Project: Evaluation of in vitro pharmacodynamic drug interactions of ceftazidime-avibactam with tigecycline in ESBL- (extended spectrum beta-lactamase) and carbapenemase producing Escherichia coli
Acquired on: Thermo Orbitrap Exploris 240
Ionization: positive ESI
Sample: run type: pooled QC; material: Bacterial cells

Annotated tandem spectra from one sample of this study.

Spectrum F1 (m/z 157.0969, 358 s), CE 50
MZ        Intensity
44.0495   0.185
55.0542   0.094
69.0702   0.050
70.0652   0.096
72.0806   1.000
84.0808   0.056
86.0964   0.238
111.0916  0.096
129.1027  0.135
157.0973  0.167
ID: Ion C7H13N2O2+, likely [M+H]+ of C7H12N2O2; structure open.
Annotated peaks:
  44.0495 C2H6N+
  55.0542 C4H7+
  69.0702 C5H9+
  70.0652 C4H8N+
  72.0806 C4H10N+
  84.0808 C5H10N+
  86.0964 C5H12N+
  111.0916 C6H11N2+
  129.1027 C6H13N2O+
  157.0973 precursor

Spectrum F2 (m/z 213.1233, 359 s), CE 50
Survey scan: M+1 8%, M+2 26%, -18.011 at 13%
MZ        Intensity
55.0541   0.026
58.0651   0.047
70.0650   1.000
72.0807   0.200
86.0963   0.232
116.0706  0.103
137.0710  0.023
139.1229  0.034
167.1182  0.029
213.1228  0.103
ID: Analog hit: Pro-ile | CCC(C)C(NC(=O)C1CCCN1)C(=O)O | [M+H]+ | delta -16.0313 | -CH4. Ion C10H17N2O3+, neutral C10H16N2O3.
Annotated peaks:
  55.0541 C4H7+
  70.0650 C4H8N+
  72.0807 C4H10N+
  86.0963 C5H12N+
  116.0706 C5H10NO2+
  167.1182 C9H15N2O+
  213.1228 precursor

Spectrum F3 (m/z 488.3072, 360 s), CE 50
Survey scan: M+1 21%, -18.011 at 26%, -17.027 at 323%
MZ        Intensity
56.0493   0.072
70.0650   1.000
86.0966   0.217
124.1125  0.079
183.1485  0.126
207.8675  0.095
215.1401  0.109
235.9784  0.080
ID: Ion formula C22H42N5O7+; adduct and structure open. Another ion of the same compound would help confirm this.
Annotated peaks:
  56.0493 C3H6N+
  70.0650 C4H8N+
  86.0966 C5H12N+
  124.1125 C8H14N+
  183.1485 C10H19N2O+

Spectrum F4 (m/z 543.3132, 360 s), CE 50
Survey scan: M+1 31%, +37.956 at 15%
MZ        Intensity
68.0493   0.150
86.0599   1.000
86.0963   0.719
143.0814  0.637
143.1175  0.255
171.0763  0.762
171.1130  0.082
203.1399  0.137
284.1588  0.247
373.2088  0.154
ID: Ion C24H43N6O8+, likely [M+H]+ of C24H42N6O8; structure open. Likely class: Carboxylic acids and derivatives.
Annotated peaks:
  68.0493 C4H6N+
  86.0599 C4H8NO+
  86.0963 C5H12N+
  143.0814 C6H11N2O2+
  143.1175 C7H15N2O+
  171.0763 C7H11N2O3+
  171.1130 C8H15N2O2+
  284.1588 C11H20N6O3+•
  373.2088 C16H29N4O6+

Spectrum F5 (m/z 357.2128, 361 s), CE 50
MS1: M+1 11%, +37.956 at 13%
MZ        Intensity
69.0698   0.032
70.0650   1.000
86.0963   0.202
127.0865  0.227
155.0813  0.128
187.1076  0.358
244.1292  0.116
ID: Ion C16H29N4O5+, likely [M+H]+ of C16H28N4O5; structure open. Likely class: Polypeptides.
Chance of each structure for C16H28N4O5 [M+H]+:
  CCC(C)C(N)C(=O)NCC(=O)N1CCCC1C(=O)NC(C)C(=O)O (in silico): 20%
  other: 80%
Annotated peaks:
  70.0650 C4H8N+
  86.0963 C5H12N+
  127.0865 C6H11N2O+
  155.0813 C7H11N2O2+
  187.1076 C8H15N2O3+
  244.1292 C10H18N3O4+

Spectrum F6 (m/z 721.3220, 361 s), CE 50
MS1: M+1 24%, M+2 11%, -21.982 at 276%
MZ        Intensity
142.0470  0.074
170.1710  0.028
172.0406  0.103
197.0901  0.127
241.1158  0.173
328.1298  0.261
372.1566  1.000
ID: Ion formula C28H54N6NaO10S2+; adduct and structure open. Likely class: Carboxylic acids and derivatives.
Annotated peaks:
  142.0470 C4H9NNaO3+
  172.0406 C5H11NNaO2S+
  197.0901 C7H14N2NaO3+

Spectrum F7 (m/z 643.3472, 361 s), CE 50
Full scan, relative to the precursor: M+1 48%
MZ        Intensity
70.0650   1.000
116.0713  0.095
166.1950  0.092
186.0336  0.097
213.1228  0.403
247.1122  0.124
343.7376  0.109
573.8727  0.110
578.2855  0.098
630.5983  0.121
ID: Unknown.

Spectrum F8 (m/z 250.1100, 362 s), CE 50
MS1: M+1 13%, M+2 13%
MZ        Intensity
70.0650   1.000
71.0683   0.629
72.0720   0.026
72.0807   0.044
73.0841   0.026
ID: No confident match or formula.

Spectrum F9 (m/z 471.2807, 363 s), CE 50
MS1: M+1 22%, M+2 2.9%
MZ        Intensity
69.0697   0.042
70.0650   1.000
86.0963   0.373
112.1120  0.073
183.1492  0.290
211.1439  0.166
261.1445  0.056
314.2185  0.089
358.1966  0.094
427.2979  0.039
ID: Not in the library, but it fragments like diprotin A (CCC(C)C(N)C(=O)N1CCCC1C(=O)NC(C(=O)O)C(C)CC) offset by +129.0426 = +C5H7NO3. Formula C22H38N4O7, [M+H]+. Treat the relationship as a lead only.
Annotated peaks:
  69.0697 C5H9+
  70.0650 C4H8N+
  86.0963 C5H12N+
  183.1492 C10H19N2O+
  211.1439 C11H19N2O2+
  261.1445 C11H21N2O5+
  358.1966 C16H28N3O6+

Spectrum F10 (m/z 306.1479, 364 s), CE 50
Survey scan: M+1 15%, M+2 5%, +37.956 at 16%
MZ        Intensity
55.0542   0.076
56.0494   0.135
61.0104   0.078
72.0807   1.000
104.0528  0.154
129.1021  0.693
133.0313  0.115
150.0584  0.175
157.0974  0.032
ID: Ion C12H24N3O4S+, likely [M+H]+ of C12H23N3O4S; structure open. Likely class: Carboxylic acids and derivatives.
Chance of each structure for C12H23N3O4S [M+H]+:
  Val-Gly-Met, CSCCC(NC(=O)CNC(=O)C(N)C(C)C)C(=O)O: 23%
  Gly-Val-Met, CSCCC(NC(=O)C(NC(=O)CN)C(C)C)C(=O)O: 10%
  other: 67%
Annotated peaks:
  55.0542 C4H7+
  56.0494 C3H6N+
  61.0104 C2H5S+
  72.0807 C4H10N+
  104.0528 C4H10NS+
  129.1021 C6H13N2O+
  133.0313 C5H9O2S+
  150.0584 C5H12NO2S+

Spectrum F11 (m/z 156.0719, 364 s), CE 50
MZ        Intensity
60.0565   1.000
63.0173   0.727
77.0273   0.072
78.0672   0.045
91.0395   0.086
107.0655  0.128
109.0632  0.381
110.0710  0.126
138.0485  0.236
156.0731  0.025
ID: No annotation.

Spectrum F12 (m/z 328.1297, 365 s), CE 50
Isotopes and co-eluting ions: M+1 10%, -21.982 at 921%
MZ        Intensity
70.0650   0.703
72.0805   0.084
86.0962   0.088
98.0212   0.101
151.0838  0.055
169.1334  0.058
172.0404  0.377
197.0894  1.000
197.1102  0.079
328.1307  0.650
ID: Ion C12H23N3NaO4S+, likely [M+Na]+ of C12H23N3O4S; structure open. Likely class: Carboxylic acids and derivatives.
Chance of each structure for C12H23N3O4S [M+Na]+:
  Gly-Val-Met, CSCCC(NC(=O)C(NC(=O)CN)C(C)C)C(=O)O: 14%
  Val-Gly-Met, CSCCC(NC(=O)CNC(=O)C(N)C(C)C)C(=O)O: 3%
  other: 83%
Annotated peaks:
  70.0650 C4H8N+
  72.0805 C4H10N+
  86.0962 C5H12N+
  98.0212 C2H5NNaO2+
  151.0838 C6H12N2NaO+
  169.1334 C9H17N2O+
  172.0404 C5H11NNaO2S+
  197.0894 C7H14N2NaO3+
  197.1102 C10H17N2S+
  328.1307 precursor
